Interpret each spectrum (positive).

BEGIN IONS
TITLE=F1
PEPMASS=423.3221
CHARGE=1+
55.055 60 C4H7+
67.055 95 C5H7+
72.082 56 C4H10N+
79.055 64 C6H7+
81.071 63 C6H9+
91.055 100 C7H7+
93.071 47 C7H9+
95.050 26 C6H7O+
95.086 42 C7H11+
98.061 31 C5H8NO+
105.071 48 C8H9+
107.050 19 C7H7O+
107.086 19 C8H11+
114.092 66 C6H12NO+
115.087 25 C5H11N2O+
117.070 30 C9H9+
119.086 27 C9H11+
131.086 30 C10H11+
131.118 32 C6H15N2O+
145.101 20 C11H13+
157.098 26 C7H13N2O2+
257.190 33
END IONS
Ion formula probably C24H43N2O4+. RT = 292 s CE 60.

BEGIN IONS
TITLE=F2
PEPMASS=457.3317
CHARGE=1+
55.055 29 C4H7+
67.055 45 C5H7+
79.055 63 C6H7+
81.071 62 C6H9+
91.055 66 C7H7+
93.071 54 C7H9+
95.086 63 C7H11+
105.070 100 C8H9+
107.086 50 C8H11+
117.070 18 C9H9+
119.086 80 C9H11+
121.102 27 C9H13+
131.086 40 C10H11+
133.101 39 C10H13+
143.085 23 C11H11+
145.101 44 C11H13+
147.117 23 C11H15+
149.096 18
157.101 19 C12H13+
159.117 36 C12H15+
171.117 23
173.133 18 C13H17+
END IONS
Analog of Zizyberanalic acid (C=C(C)C1CCC2(C(=O)O)CCC3(C)C(CCC4C5(C)C(C=O)C(O)C(C)(C)C5CCC43C)C12); mass difference -14.0157, -CH2. Ion C29H45O4+, neutral C29H44O4. Probably one CH2 fewer (demethylated form or lower homolog); the site is not known. The scaffold is a hypothesis. RT = 292 s CE 60.

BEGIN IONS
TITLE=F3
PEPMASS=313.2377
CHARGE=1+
55.019 30 C3H3O+
55.055 73 C4H7+
57.034 21 C3H5O+
57.071 23 C4H9+
67.055 100 C5H7+
69.071 28 C5H9+
71.050 31 C4H7O+
71.086 53 C5H11+
79.055 59 C6H7+
81.071 61 C6H9+
83.050 24 C5H7O+
83.086 18 C6H11+
91.055 32 C7H7+
93.071 43 C7H9+
95.086 27 C7H11+
99.081 26 C6H11O+
105.071 27 C8H9+
107.086 20 C8H11+
109.102 26 C8H13+
141.128 41 C9H17O+ (loss of C9H16O3)
277.216 27
295.227 21
END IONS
Composition C18H33O4+; not identified further. RT = 294 s CE 60.

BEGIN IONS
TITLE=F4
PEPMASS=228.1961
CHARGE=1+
55.055 88 C4H7+ (loss of C9H19NO2)
55.935 14
57.071 26 C4H9+ (loss of C9H17NO2)
60.082 19 C3H10N+ (loss of C10H16O2)
67.055 100 C5H7+ (loss of C8H19NO2)
69.071 20 C5H9+ (loss of C8H17NO2)
71.086 4 C5H11+ (loss of C8H15NO2)
72.938 8
79.055 21 C6H7+ (loss of C7H19NO2)
81.071 68 C6H9+ (loss of C7H17NO2)
83.086 23 C6H11+ (loss of C7H15NO2)
90.948 7
91.055 12 C7H7+ (loss of C6H19NO2)
93.070 13 C7H9+ (loss of C6H17NO2)
95.086 92 C7H11+ (loss of C6H15NO2)
97.102 11 C7H13+ (loss of C6H13NO2)
107.086 7 C8H11+ (loss of C5H15NO2)
109.102 34 C8H13+ (loss of C5H13NO2)
118.968 9
119.086 7 C9H11+ (loss of C4H15NO2)
133.101 8 C10H13+ (loss of C3H13NO2)
175.148 19
END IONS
Composition C13H26NO2+; not identified further. RT = 298 s CE 60.
Chance of each structure for C13H25NO2 [M+H]+: 13-aminotridec-8-enoic acid, NCCCCC=CCCCCCCC(=O)O: 23% | 12-oxotridecanamide, CC(=O)CCCCCCCCCCC(N)=O: 17% | not listed: 60%

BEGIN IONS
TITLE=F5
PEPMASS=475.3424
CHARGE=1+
55.055 43 C4H7+
67.055 60 C5H7+
79.055 65 C6H7+
81.071 65 C6H9+
91.055 52 C7H7+
93.070 82 C7H9+
95.086 63 C7H11+
105.070 93 C8H9+
107.086 59 C8H11+
109.101 16 C8H13+
119.086 100 C9H11+
121.101 14 C9H13+
131.086 50 C10H11+
133.102 23 C10H13+
143.086 19 C11H11+
145.102 67 C11H13+
147.117 15 C11H15+
157.101 18 C12H13+
159.116 47
161.132 25 C12H17+
173.132 22
187.148 22 C14H19+
END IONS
Ion formula probably C29H47O5+. RT = 298 s CE 60.

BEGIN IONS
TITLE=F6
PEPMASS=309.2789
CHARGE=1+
55.019 21 C3H3O+
55.055 90 C4H7+
59.050 10 C3H7O+
65.039 12 C5H5+
67.055 100 C5H7+
69.071 85 C5H9+
71.050 11 C4H7O+
79.055 54 C6H7+
81.071 98 C6H9+
83.050 12 C5H7O+
85.066 11 C5H9O+
91.055 57 C7H7+
93.071 48 C7H9+
95.050 36 C6H7O+
95.086 72 C7H11+
105.070 21 C8H9+
107.086 41 C8H11+
109.101 22 C8H13+
111.081 55 C7H11O+ (loss of C13H26O)
123.117 12 C9H15+ (loss of C11H22O2)
END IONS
Composition C20H37O2+; not identified further. RT = 300 s CE 60.

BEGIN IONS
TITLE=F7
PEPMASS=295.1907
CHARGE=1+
55.019 6 C3H3O+
55.055 21 C4H7+
65.040 3
67.055 22 C5H7+
69.071 8 C5H9+
79.055 8 C6H7+
81.071 10 C6H9+
83.086 5 C6H11+
91.055 7 C7H7+
93.071 6 C7H9+
95.050 12 C6H7O+
95.086 5 C7H11+
107.086 3
121.102 3
123.044 100 C7H7O2+ (loss of C10H20O2)
137.060 3
163.076 5 C10H11O2+ (loss of C7H16O2)
249.185 4
277.181 11 C17H25O3+ (loss of H2O)
277.216 3
END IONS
Composition C17H27O4+; not identified further. RT = 305 s CE 60.

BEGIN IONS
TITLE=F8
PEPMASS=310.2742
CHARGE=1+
55.055 33 C4H7+
57.071 4
60.045 5 C2H6NO+
67.055 52 C5H7+
68.050 4 C4H6N+
79.055 41 C6H7+
80.050 12 C5H6N+
81.071 100 C6H9+
82.066 5 C5H8N+
83.086 3
86.061 7 C4H8NO+
91.055 22 C7H7+
93.071 15 C7H9+
94.066 5 C6H8N+
95.050 6 C6H7O+
95.086 28 C7H11+
105.070 12 C8H9+
107.086 4 C8H11+
109.102 7 C8H13+
121.102 4
179.180 4
292.261 5
END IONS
Composition C19H36NO2+; not identified further. RT = 309 s CE 60.

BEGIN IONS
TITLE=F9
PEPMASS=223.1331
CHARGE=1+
56.943 28
57.071 100 C4H9+ (loss of C9H10O3)
67.936 12
68.998 45 C3HO2+ (loss of C10H18O)
69.071 17 C5H9+ (loss of C8H10O3)
72.938 30
79.055 27 C6H7+ (loss of C7H12O3)
81.071 45 C6H9+ (loss of C7H10O3)
90.948 12
91.055 12 C7H7+ (loss of C6H12O3)
95.050 14 C6H7O+ (loss of C7H12O2)
96.938 17
97.065 14 C6H9O+ (loss of C7H10O2)
113.964 31
114.948 21
131.974 14
132.959 29
155.975 20
159.969 13
177.127 23
177.957 15
223.133 83 precursor
END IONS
Composition C13H19O3+; not identified further. RT = 309 s CE 60.

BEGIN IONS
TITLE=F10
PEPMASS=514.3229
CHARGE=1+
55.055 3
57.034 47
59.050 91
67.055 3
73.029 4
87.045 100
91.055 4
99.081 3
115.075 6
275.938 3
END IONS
No annotation. RT = 314 s CE 60.

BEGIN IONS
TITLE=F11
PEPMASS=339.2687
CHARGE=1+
55.055 31 C4H7+
67.055 43 C5H7+
79.055 58 C6H7+
81.071 100 C6H9+
91.055 80 C7H7+
93.070 65 C7H9+
95.050 19 C6H7O+
95.086 47 C7H11+
105.070 88 C8H9+
107.086 38 C8H11+
117.070 21 C9H9+
119.086 49 C9H11+
129.070 18 C10H9+
131.086 39 C10H11+
133.102 19 C10H13+
143.086 24 C11H11+ (loss of C13H24O)
145.102 31 C11H13+ (loss of C13H22O)
155.085 18
157.102 19 C12H13+ (loss of C12H22O)
159.117 28 C12H15+ (loss of C12H20O)
321.258 95
339.269 89 precursor
END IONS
Composition C24H35O+; not identified further. RT = 320 s CE 60.

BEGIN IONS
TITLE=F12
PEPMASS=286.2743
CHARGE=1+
55.055 67 C4H7+
56.050 98 C3H6N+
56.966 9
57.071 52 C4H9+
60.045 51 C2H6NO+
67.055 37 C5H7+
69.071 35 C5H9+
70.066 15 C4H8N+
71.086 8 C5H11+
79.055 8 C6H7+
81.071 27 C6H9+
83.050 7 C5H7O+
83.086 6 C6H11+
85.102 8 C6H13+
86.061 8 C4H8NO+
95.086 12 C7H11+ (loss of C10H25NO2)
128.973 6
169.088 7
240.269 25 C16H34N+ (loss of CH2O2)
256.263 85
268.264 72
286.275 100 precursor
END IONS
Composition C17H36NO2+; not identified further. Likely class: Organooxygen compounds. RT = 324 s CE 60.

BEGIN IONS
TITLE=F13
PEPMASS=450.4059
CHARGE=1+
55.055 9 C4H7+
58.066 12 C3H8N+
67.055 18 C5H7+
69.071 4
72.045 11 C3H6NO+
72.082 24 C4H10N+
79.055 3
81.071 12 C6H9+
84.081 8 C5H10N+
91.055 3
95.086 9 C7H11+
100.076 100 C5H10NO+
320.294 12
334.311 7
450.406 54 precursor
END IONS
Ion C27H52N3O2+, likely [M+H]+ of C27H51N3O2; structure open. RT = 335 s CE 60.
Chance of each structure for C27H51N3O2 [M+H]+: CCCCCC=CCC=CCCCCCCCC(=O)NCCCCNCCCNC(C)=O (in silico): 17% | not listed: 83%

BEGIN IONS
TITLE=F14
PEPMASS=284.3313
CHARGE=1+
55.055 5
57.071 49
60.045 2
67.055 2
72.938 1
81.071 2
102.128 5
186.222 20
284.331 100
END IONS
Not annotated. RT = 340 s CE 60.

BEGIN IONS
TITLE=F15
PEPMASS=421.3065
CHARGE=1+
53.039 11 C4H5+
55.019 20 C3H3O+
55.055 50 C4H7+
67.055 100 C5H7+
69.071 28 C5H9+
70.066 29 C4H8N+
72.045 17 C3H6NO+
72.082 93 C4H10N+
79.055 52 C6H7+
81.071 73 C6H9+
91.055 72 C7H7+
93.070 25 C7H9+
95.086 31 C7H11+
105.070 33 C8H9+
114.092 88 C6H12NO+
119.086 23 C9H11+
129.070 23 C10H9+
131.118 17 C6H15N2O+
143.086 17 C11H11+
147.081 23 C10H11O+
344.258 19
403.295 24
END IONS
Ion C24H41N2O4+, likely [M+H]+ of C24H40N2O4; structure open. RT = 344 s CE 60.

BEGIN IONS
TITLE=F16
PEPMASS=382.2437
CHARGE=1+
59.050 73 C3H7O+
87.045 100 C4H7O2+
END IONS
Composition C17H36NO8+; not identified further. RT = 346 s CE 60.

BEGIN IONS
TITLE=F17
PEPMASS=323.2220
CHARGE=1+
55.019 3 C3H3O+
55.055 13 C4H7+
57.071 3 C4H9+
67.055 14 C5H7+
68.998 3 C3HO2+
69.071 7 C5H9+
79.055 3 C6H7+
81.071 5 C6H9+
95.050 10 C6H7O+
95.086 4 C7H11+
111.044 4
123.044 100 C7H7O2+
149.060 4 C9H9O2+ (loss of C10H22O2)
277.218 4
305.212 10
END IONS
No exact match. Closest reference: [1-(3,5-dihydroxyphenyl)-12-hydroxytridecan-2-yl] acetate, CC(=O)OC(CCCCCCCCCC(C)O)Cc1cc(O)cc(O)c1 ([M+H]+ 367.2479), shifted by -44.0262 (-C2H4O). That gives C19H30O4 ([M+H]+). The link is tentative. RT = 366 s CE 60.

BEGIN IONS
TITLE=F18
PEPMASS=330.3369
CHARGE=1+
55.055 2 C4H7+
57.071 18 C4H9+
58.066 1
68.050 2
69.071 1 C5H9+
70.066 26
71.086 3 C5H11+
71.103 1
73.029 16 C3H5O2+
88.076 22
91.055 2
98.985 3
102.092 2
106.087 8
146.097 2
284.259 6
312.327 2 C20H42NO+ (loss of H2O)
330.337 100 precursor
END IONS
Composition C20H44NO2+; not identified further. RT = 372 s CE 60.

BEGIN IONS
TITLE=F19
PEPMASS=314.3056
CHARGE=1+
55.055 37 C4H7+
56.050 69 C3H6N+
57.071 46 C4H9+
60.045 39 C2H6NO+
67.055 24 C5H7+
69.071 17 C5H9+
70.066 11 C4H8N+
71.087 14 C5H11+
79.055 13 C6H7+
81.071 20 C6H9+
83.050 4 C5H7O+
83.086 11 C6H11+
85.102 3 C6H13+
86.061 14 C4H8NO+
93.071 4 C7H9+
95.086 14 C7H11+
97.102 5 C7H13+
109.102 6 C8H13+
268.301 12 C18H38N+ (loss of CH2O2)
284.295 60
296.295 46
314.306 100 precursor
END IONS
Composition C19H40NO2+; not identified further. RT = 383 s CE 60.
Chance of each structure for C19H39NO2 [M+H]+: 2-amino-1-hydroxynonadecan-3-one, CCCCCCCCCCCCCCCCC(=O)C(N)CO: 10% | not listed: 90%

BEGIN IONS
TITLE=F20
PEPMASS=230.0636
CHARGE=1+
115.055 10 C9H7+ (loss of C4H5NOS)
120.045 2 C7H6NO+ (loss of C6H6S)
128.062 3
129.070 3 C10H9+ (loss of C3H3NOS)
130.029 19
140.050 9 C10H6N+ (loss of C3H6OS)
141.070 2
147.026 3 C9H7S+ (loss of C4H5NO)
154.065 2
156.081 6 C11H10N+ (loss of C2H2OS)
158.060 32 C10H8NO+ (loss of C3H4S)
168.080 2
169.053 43 C11H7NO+•
170.059 2
174.038 11 C10H8NS+ (loss of C3H4O)
175.021 2
182.060 2 C12H8NO+ (loss of CH4S)
197.084 2
202.032 41 C11H8NOS+ (loss of C2H4)
202.067 2
215.040 3
230.064 100 precursor
END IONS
Composition C13H12NOS+; not identified further. RT = 389 s CE 60.

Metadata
Sample origin: Rattus norvegicus
Acquired on: Thermo Q Exactive Orbitrap
Health: healthy control
Treatment: normal saline (control)
Material: feces
Sample: concentration: 0.90%; duration: 2 weeks
Title: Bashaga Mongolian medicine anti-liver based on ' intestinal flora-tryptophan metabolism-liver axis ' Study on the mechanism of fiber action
